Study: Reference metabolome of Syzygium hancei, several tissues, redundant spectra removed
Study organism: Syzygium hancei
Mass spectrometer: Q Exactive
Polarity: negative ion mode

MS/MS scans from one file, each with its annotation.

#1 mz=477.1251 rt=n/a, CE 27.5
125.025:536 [C6H5O3-], 169.014:999 [C7H5O5-], 211.025:503 [C9H7O6-], 271.046:980 [C11H11O8-], 300.999:304, 313.057:288 [C13H13O9-], 373.078:327 [C15H17O11-], 385.078:738 [C16H17O11-], 403.088:345 [C16H19O12-], 477.126:400 [C19H25O14- precursor]
Interpretation: Ion formula C19H25O14-; adduct and structure open.

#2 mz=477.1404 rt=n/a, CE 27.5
117.035:271 [C8H5O-], 119.050:77 [C8H7O-], 139.004:81, 145.030:999 [C9H5O2-], 154.027:78, 163.040:60 [C9H7O3-], 169.051:42 [C8H9O4-], 300.999:133, 307.082:160 [C15H15O7-], 477.142:273 [C23H25O11- precursor]
Interpretation: C23H25O11-; most likely C23H26O11 as [M-H]-. No structure assigned.

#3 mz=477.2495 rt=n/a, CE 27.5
61.988:225, 85.030:934 [C4H5O2-], 123.045:650 [C7H7O2-], 125.025:747 [C6H5O3-], 153.056:525 [C8H9O3-], 167.071:207 [C9H11O3-], 300.999:643, 415.255:213, 417.229:999 [C24H33O6-], 459.239:307 [C26H35O7-]
Interpretation: Ion formula C26H37O8-; adduct and structure open.

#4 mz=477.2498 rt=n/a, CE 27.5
85.030:753 [C4H5O2-], 95.050:180 [C6H7O-], 123.045:613 [C7H7O2-], 125.025:647 [C6H5O3-], 153.056:185 [C8H9O3-], 273.186:208 [C18H25O2-], 300.999:778, 415.253:244, 417.228:999 [C24H33O6-], 459.239:385 [C26H35O7-]
Interpretation: Ion formula C26H37O8-; adduct and structure open.

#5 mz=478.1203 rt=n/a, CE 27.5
61.988:164, 107.014:49, 123.009:63, 125.025:482 [C6H5O3-], 151.004:66, 169.014:809 [C7H5O5-], 271.047:53 [C11H11O8-], 313.057:317 [C13H13O9-], 415.124:999, 416.128:98
Interpretation: The ion is best explained as C18H24NO14-.

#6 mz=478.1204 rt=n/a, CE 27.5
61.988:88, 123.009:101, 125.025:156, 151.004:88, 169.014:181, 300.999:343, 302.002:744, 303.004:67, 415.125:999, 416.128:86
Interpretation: No confident match or formula.

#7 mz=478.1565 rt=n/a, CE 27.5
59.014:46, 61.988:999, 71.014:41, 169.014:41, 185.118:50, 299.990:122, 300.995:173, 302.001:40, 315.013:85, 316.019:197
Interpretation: No confident match or formula.

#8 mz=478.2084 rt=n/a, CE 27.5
61.988:999, 124.053:57, 153.056:167 [C8H9O3-], 180.042:49, 207.067:27, 302.003:33, 330.753:20, 415.213:430, 416.216:50
Interpretation: Ion formula probably C24H32NO9-.
